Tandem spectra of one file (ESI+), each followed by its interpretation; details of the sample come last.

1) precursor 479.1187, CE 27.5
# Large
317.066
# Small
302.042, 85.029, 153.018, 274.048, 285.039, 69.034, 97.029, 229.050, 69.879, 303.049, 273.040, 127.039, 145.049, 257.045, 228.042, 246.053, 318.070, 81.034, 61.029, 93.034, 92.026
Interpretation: [M+H]+ of Isorhamnetin-3-O-glucoside (C22H22O12); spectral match. COc1cc(-c2oc3cc(O)cc(O)c3c(=O)c2OC2OC(CO)C(O)C(O)C2O)ccc1O No standard was run, so an isomer is possible. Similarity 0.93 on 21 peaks.
Peak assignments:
- 317.066 C16H13O7+
- 302.042 C15H10O7+•
- 285.039 C15H9O6+
- 273.040 C14H9O6+
- 257.045 C14H9O5+
- 229.050 C13H9O4+
- 153.018 C7H5O4+
- 145.049 C6H9O4+
- 127.039 C6H7O3+
- 97.029 C5H5O2+
- 93.034 C6H5O+
- 85.029 C4H5O2+
- 81.034 C5H5O+
- 69.034 C4H5O+
- 61.029 C2H5O2+

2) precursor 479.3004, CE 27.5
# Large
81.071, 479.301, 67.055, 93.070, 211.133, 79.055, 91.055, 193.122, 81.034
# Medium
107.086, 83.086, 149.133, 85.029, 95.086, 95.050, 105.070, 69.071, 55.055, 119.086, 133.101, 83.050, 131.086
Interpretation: Composition C27H43O7+; not identified further. Estimated probability 0.93.
Peak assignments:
- 479.301 C27H43O7+ precursor
- 211.133 C12H19O3+
- 193.122 C12H17O2+
- 149.133 C11H17+
- 133.101 C10H13+
- 131.086 C10H11+
- 119.086 C9H11+
- 107.086 C8H11+
- 105.070 C8H9+
- 95.086 C7H11+
- 95.050 C6H7O+
- 93.070 C7H9+
- 91.055 C7H7+
- 85.029 C4H5O2+
- 83.086 C6H11+
- 83.050 C5H7O+
- 81.071 C6H9+
- 81.034 C5H5O+
- 79.055 C6H7+
- 69.071 C5H9+
- 67.055 C5H7+
- 55.055 C4H7+

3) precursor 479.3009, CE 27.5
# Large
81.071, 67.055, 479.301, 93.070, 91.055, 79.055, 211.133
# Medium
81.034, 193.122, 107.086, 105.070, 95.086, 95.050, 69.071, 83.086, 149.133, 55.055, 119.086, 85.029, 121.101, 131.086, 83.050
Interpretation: Composition C27H43O7+; not identified further. Estimated probability 0.93.
Peak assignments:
- 479.301 C27H43O7+ precursor
- 211.133 C12H19O3+
- 193.122 C12H17O2+
- 149.133 C11H17+
- 131.086 C10H11+
- 121.101 C9H13+
- 119.086 C9H11+
- 107.086 C8H11+
- 105.070 C8H9+
- 95.086 C7H11+
- 95.050 C6H7O+
- 93.070 C7H9+
- 91.055 C7H7+
- 85.029 C4H5O2+
- 83.086 C6H11+
- 83.050 C5H7O+
- 81.071 C6H9+
- 81.034 C5H5O+
- 79.055 C6H7+
- 69.071 C5H9+
- 67.055 C5H7+
- 55.055 C4H7+

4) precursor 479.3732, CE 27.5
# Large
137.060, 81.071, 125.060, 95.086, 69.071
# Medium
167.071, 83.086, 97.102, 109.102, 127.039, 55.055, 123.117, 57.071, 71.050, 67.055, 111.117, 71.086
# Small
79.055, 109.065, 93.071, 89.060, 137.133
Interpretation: Likely formula C29H50O5 ([M+H]+, ion C29H51O5+). Estimated probability 0.79.
Peak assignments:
- 167.071 C9H11O3+
- 137.133 C10H17+
- 137.060 C8H9O2+
- 127.039 C6H7O3+
- 125.060 C7H9O2+
- 123.117 C9H15+
- 111.117 C8H15+
- 109.102 C8H13+
- 109.065 C7H9O+
- 97.102 C7H13+
- 95.086 C7H11+
- 93.071 C7H9+
- 83.086 C6H11+
- 81.071 C6H9+
- 79.055 C6H7+
- 71.086 C5H11+
- 71.050 C4H7O+
- 69.071 C5H9+
- 67.055 C5H7+
- 57.071 C4H9+
- 55.055 C4H7+

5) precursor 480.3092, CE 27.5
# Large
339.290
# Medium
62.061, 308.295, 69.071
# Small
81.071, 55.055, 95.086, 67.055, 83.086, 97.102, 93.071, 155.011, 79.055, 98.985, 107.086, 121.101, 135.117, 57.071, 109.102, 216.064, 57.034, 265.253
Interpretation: lysophosphatidylethanolamine; LPE 18:1; C23H46NO7P; [M+H]+.
Peak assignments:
- 339.290 C21H39O3+
- 308.295 C20H38NO+
- 216.064 C5H15NO6P+
- 155.011 C3H8O5P+
- 135.117 C10H15+
- 121.101 C9H13+
- 109.102 C8H13+
- 107.086 C8H11+
- 98.985 H4O4P+
- 97.102 C7H13+
- 95.086 C7H11+
- 93.071 C7H9+
- 83.086 C6H11+
- 81.071 C6H9+
- 79.055 C6H7+
- 69.071 C5H9+
- 67.055 C5H7+
- 62.061 C2H8NO+
- 57.071 C4H9+
- 57.034 C3H5O+
- 55.055 C4H7+

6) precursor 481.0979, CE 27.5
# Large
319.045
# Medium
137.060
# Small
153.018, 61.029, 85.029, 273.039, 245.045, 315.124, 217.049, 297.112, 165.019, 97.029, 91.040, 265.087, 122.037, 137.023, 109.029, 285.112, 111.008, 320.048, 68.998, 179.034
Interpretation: C21H20O13, seen as [M+H]+. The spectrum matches Myricetin-3-O-galactoside, O=c1c(OC2OC(CO)C(O)C(O)C2O)c(-c2cc(O)c(O)c(O)c2)oc2cc(O)cc(O)c12 (MSI level 2). No standard was run, so an isomer is possible. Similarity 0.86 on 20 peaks.
Peak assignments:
- 319.045 C15H11O8+
- 273.039 C14H9O6+
- 245.045 C13H9O5+
- 217.049 C12H9O4+
- 179.034 C9H7O4+
- 165.019 C8H5O4+
- 153.018 C7H5O4+
- 137.023 C7H5O3+
- 111.008 C5H3O3+
- 109.029 C6H5O2+
- 97.029 C5H5O2+
- 91.040 C3H7O3+
- 85.029 C4H5O2+
- 68.998 C3HO2+
- 61.029 C2H5O2+

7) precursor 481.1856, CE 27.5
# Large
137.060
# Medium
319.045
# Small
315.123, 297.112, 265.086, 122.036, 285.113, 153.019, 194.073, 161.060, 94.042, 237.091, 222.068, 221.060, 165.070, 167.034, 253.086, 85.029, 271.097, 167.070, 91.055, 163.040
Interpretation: Composition C27H29O8+; not identified further. Estimated probability 0.93.
Peak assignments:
- 319.045 C15H11O8+
- 315.123 C18H19O5+
- 297.112 C18H17O4+
- 285.113 C17H17O4+
- 265.086 C17H13O3+
- 161.060 C10H9O2+
- 153.019 C7H5O4+
- 137.060 C8H9O2+

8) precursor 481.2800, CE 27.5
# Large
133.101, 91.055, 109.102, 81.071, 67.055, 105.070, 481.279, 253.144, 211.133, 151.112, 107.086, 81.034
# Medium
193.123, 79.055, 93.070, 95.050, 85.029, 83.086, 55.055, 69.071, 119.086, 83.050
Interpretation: Composition C26H41O8+; not identified further. Estimated probability 0.92.
Peak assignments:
- 481.279 C26H41O8+ precursor
- 253.144 C14H21O4+
- 211.133 C12H19O3+
- 193.123 C12H17O2+
- 151.112 C10H15O+
- 133.101 C10H13+
- 119.086 C9H11+
- 109.102 C8H13+
- 107.086 C8H11+
- 105.070 C8H9+
- 95.050 C6H7O+
- 93.070 C7H9+
- 91.055 C7H7+
- 85.029 C4H5O2+
- 83.086 C6H11+
- 83.050 C5H7O+
- 81.071 C6H9+
- 81.034 C5H5O+
- 79.055 C6H7+
- 69.071 C5H9+
- 67.055 C5H7+
- 55.055 C4H7+

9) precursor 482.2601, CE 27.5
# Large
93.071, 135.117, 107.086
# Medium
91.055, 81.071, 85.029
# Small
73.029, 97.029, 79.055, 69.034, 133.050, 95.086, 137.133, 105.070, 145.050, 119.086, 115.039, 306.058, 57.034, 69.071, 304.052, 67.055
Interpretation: Likely formula C21H36O11 ([M+NH4]+, ion C21H40NO11+). Estimated probability 0.98.
Peak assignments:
- 145.050 C6H9O4+
- 137.133 C10H17+
- 135.117 C10H15+
- 133.050 C5H9O4+
- 119.086 C9H11+
- 115.039 C5H7O3+
- 107.086 C8H11+
- 105.070 C8H9+
- 97.029 C5H5O2+
- 95.086 C7H11+
- 93.071 C7H9+
- 91.055 C7H7+
- 85.029 C4H5O2+
- 81.071 C6H9+
- 79.055 C6H7+
- 73.029 C3H5O2+
- 69.071 C5H9+
- 69.034 C4H5O+
- 57.034 C3H5O+

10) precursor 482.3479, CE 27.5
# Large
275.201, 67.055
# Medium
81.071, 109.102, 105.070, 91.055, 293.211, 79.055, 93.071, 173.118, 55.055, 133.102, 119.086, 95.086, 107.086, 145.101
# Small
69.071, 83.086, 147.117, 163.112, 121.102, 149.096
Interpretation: Composition C27H48NO6+; not identified further. Estimated probability 0.96.
Peak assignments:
- 293.211 C18H29O3+
- 275.201 C18H27O2+
- 173.118 C9H17O3+
- 163.112 C11H15O+
- 149.096 C10H13O+
- 147.117 C11H15+
- 145.101 C11H13+
- 133.102 C10H13+
- 121.102 C9H13+
- 119.086 C9H11+
- 109.102 C8H13+
- 107.086 C8H11+
- 105.070 C8H9+
- 95.086 C7H11+
- 93.071 C7H9+
- 91.055 C7H7+
- 83.086 C6H11+
- 81.071 C6H9+
- 79.055 C6H7+
- 69.071 C5H9+
- 67.055 C5H7+
- 55.055 C4H7+

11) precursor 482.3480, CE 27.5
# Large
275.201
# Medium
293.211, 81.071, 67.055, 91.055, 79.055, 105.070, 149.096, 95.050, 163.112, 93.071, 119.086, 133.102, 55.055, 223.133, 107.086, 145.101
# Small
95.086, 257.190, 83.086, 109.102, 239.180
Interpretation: Composition C27H48NO6+; not identified further. Estimated probability 0.96.
Peak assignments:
- 293.211 C18H29O3+
- 275.201 C18H27O2+
- 257.190 C18H25O+
- 239.180 C18H23+
- 223.133 C13H19O3+
- 163.112 C11H15O+
- 149.096 C10H13O+
- 145.101 C11H13+
- 133.102 C10H13+
- 119.086 C9H11+
- 109.102 C8H13+
- 107.086 C8H11+
- 105.070 C8H9+
- 95.086 C7H11+
- 95.050 C6H7O+
- 93.071 C7H9+
- 91.055 C7H7+
- 83.086 C6H11+
- 81.071 C6H9+
- 79.055 C6H7+
- 67.055 C5H7+
- 55.055 C4H7+

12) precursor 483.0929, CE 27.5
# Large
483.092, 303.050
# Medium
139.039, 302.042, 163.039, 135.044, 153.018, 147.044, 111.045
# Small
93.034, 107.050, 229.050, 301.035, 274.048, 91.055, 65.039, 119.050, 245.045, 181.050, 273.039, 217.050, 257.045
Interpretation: Best ion formula, uncertain: C24H19O11+. Estimated probability 0.76.
Peak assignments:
- 483.092 C24H19O11+ precursor
- 303.050 C15H11O7+
- 302.042 C15H10O7+•
- 301.035 C15H9O7+
- 274.048 C14H10O6+•
- 273.039 C14H9O6+
- 257.045 C14H9O5+
- 245.045 C13H9O5+
- 229.050 C13H9O4+
- 217.050 C12H9O4+
- 181.050 C9H9O4+
- 163.039 C9H7O3+
- 153.018 C7H5O4+
- 147.044 C9H7O2+
- 139.039 C7H7O3+
- 135.044 C8H7O2+
- 119.050 C8H7O+
- 111.045 C6H7O2+
- 107.050 C7H7O+
- 93.034 C6H5O+
- 91.055 C7H7+
- 65.039 C5H5+

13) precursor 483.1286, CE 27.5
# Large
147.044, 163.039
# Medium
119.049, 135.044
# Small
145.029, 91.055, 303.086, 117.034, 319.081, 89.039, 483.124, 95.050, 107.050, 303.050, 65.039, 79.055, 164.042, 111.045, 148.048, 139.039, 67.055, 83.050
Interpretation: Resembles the [M+H-H2O]+ spectrum of 4-Caffeoyl-5-feruloylquinic acid (COc1cc(C=CC(=O)OC2CC(O)(C(=O)O)CC(O)C2OC(=O)C=Cc2ccc(O)c(O)c2)ccc1O, m/z 513.1391); the precursor differs by -CH2O. Ion formula C25H23O10+. Treat the relationship as a lead only. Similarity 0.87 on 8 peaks.
Peak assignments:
- 319.081 C16H15O7+
- 163.039 C9H7O3+
- 147.044 C9H7O2+
- 145.029 C9H5O2+
- 135.044 C8H7O2+
- 117.034 C8H5O+
- 89.039 C7H5+

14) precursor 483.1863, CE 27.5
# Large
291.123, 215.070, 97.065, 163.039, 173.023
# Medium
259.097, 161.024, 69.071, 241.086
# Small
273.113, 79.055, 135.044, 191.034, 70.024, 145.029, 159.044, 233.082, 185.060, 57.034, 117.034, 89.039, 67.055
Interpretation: Likely formula C23H30O11 ([M+H]+, ion C23H31O11+). Estimated probability 0.92.
Peak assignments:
- 291.123 C16H19O5+
- 273.113 C16H17O4+
- 259.097 C15H15O4+
- 241.086 C15H13O3+
- 233.082 C13H13O4+
- 215.070 C13H11O3+
- 191.034 C10H7O4+
- 185.060 C12H9O2+
- 163.039 C9H7O3+
- 161.024 C9H5O3+
- 159.044 C10H7O2+
- 145.029 C9H5O2+
- 135.044 C8H7O2+
- 117.034 C8H5O+
- 97.065 C6H9O+
- 79.055 C6H7+
- 69.071 C5H9+
- 57.034 C3H5O+

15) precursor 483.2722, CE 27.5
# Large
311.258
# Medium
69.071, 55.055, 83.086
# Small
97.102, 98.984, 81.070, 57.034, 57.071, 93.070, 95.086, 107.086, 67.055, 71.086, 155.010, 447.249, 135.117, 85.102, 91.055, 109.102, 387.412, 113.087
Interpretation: Likely formula C22H43O9P ([M+H]+, ion C22H44O9P+). Estimated probability 0.98.
Peak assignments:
- 311.258 C19H35O3+
- 155.010 C3H8O5P+
- 135.117 C10H15+
- 109.102 C8H13+
- 107.086 C8H11+
- 98.984 H4O4P+
- 97.102 C7H13+
- 95.086 C7H11+
- 93.070 C7H9+
- 91.055 C7H7+
- 85.102 C6H13+
- 83.086 C6H11+
- 81.070 C6H9+
- 71.086 C5H11+
- 69.071 C5H9+
- 67.055 C5H7+
- 57.071 C4H9+
- 57.034 C3H5O+
- 55.055 C4H7+

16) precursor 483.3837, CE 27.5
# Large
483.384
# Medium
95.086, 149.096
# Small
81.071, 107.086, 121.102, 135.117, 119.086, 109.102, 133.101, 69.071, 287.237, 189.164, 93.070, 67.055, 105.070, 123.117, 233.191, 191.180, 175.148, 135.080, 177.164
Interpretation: Likely formula C32H50O3 ([M+H]+, ion C32H51O3+). Estimated probability 0.89.
Peak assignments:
- 483.384 C32H51O3+ precursor
- 287.237 C20H31O+
- 233.191 C16H25O+
- 191.180 C14H23+
- 189.164 C14H21+
- 177.164 C13H21+
- 175.148 C13H19+
- 149.096 C10H13O+
- 135.117 C10H15+
- 135.080 C9H11O+
- 133.101 C10H13+
- 123.117 C9H15+
- 121.102 C9H13+
- 119.086 C9H11+
- 109.102 C8H13+
- 107.086 C8H11+
- 105.070 C8H9+
- 95.086 C7H11+
- 93.070 C7H9+
- 81.071 C6H9+
- 69.071 C5H9+
- 67.055 C5H7+

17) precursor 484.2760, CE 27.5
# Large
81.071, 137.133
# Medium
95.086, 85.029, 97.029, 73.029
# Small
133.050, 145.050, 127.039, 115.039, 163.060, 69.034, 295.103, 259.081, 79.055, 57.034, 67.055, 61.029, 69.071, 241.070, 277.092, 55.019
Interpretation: Likely formula C21H38O11 ([M+NH4]+, ion C21H42NO11+). Estimated probability 0.99.
Peak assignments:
- 295.103 C11H19O9+
- 163.060 C6H11O5+
- 145.050 C6H9O4+
- 137.133 C10H17+
- 133.050 C5H9O4+
- 127.039 C6H7O3+
- 115.039 C5H7O3+
- 97.029 C5H5O2+
- 95.086 C7H11+
- 85.029 C4H5O2+
- 81.071 C6H9+
- 79.055 C6H7+
- 73.029 C3H5O2+
- 69.071 C5H9+
- 69.034 C4H5O+
- 67.055 C5H7+
- 61.029 C2H5O2+
- 57.034 C3H5O+

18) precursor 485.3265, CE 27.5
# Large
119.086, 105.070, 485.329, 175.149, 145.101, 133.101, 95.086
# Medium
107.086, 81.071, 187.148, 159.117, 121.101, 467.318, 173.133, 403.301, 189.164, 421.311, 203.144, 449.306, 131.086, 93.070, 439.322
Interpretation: Level 3: related to the [M+H-H2O]+ ion of Asiatic Acid, CC1CCC2(C(=O)O)CCC3(C)C(=CCC4C5(C)CC(O)C(O)C(C)(CO)C5CCC43C)C2C1C, with +O -H2 (+13.9793 Da). That gives C30H45O5+. Likely change: CH2 oxidized to a carbonyl. The link is tentative.
Peak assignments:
- 485.329 C30H45O5+ precursor
- 467.318 C30H43O4+ (loss of H2O)
- 449.306 C30H41O3+ (loss of 2 H2O)
- 439.322 C29H43O3+ (loss of CH2O2)
- 421.311 C29H41O2+ (loss of CH2O2 + H2O)
- 203.144 C14H19O+
- 189.164 C14H21+
- 187.148 C14H19+
- 175.149 C13H19+
- 173.133 C13H17+
- 159.117 C12H15+
- 145.101 C11H13+
- 133.101 C10H13+
- 131.086 C10H11+
- 121.101 C9H13+
- 119.086 C9H11+
- 107.086 C8H11+
- 105.070 C8H9+
- 95.086 C7H11+
- 93.070 C7H9+
- 81.071 C6H9+

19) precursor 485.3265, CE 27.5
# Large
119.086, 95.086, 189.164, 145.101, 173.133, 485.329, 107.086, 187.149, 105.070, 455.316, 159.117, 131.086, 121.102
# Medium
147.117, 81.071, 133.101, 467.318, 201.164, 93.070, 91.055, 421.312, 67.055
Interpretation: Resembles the [M+H-H2O]+ spectrum of Asiatic Acid (CC1CCC2(C(=O)O)CCC3(C)C(=CCC4C5(C)CC(O)C(O)C(C)(CO)C5CCC43C)C2C1C, m/z 471.3469); the precursor differs by +O -H2. Ion formula C30H45O5+. Most simply CH2 oxidized to a carbonyl, position undetermined. The formula is firmer than the structure.
Peak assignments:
- 485.329 C30H45O5+ precursor
- 467.318 C30H43O4+ (loss of H2O)
- 421.312 C29H41O2+ (loss of CH2O2 + H2O)
- 201.164 C15H21+
- 189.164 C14H21+
- 187.149 C14H19+
- 173.133 C13H17+
- 159.117 C12H15+
- 147.117 C11H15+
- 145.101 C11H13+
- 133.101 C10H13+
- 131.086 C10H11+
- 121.102 C9H13+
- 119.086 C9H11+
- 107.086 C8H11+
- 105.070 C8H9+
- 95.086 C7H11+
- 93.070 C7H9+
- 91.055 C7H7+
- 81.071 C6H9+
- 67.055 C5H7+

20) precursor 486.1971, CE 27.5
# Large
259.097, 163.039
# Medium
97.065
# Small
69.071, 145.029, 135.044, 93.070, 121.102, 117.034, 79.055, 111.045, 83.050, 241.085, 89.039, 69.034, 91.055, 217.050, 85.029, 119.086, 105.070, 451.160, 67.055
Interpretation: Likely formula C22H28O11 ([M+NH4]+, ion C22H32NO11+). Estimated probability 0.98.
Peak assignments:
- 259.097 C15H15O4+
- 163.039 C9H7O3+
- 145.029 C9H5O2+
- 135.044 C8H7O2+
- 121.102 C9H13+
- 117.034 C8H5O+
- 111.045 C6H7O2+
- 97.065 C6H9O+
- 93.070 C7H9+
- 89.039 C7H5+
- 83.050 C5H7O+
- 79.055 C6H7+
- 69.071 C5H9+

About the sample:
Study organism: Nyssa sinensis
Mass spectrometer: Q Exactive
Dataset: Reference metabolome of Nyssa sinensis, several tissues, redundant spectra removed
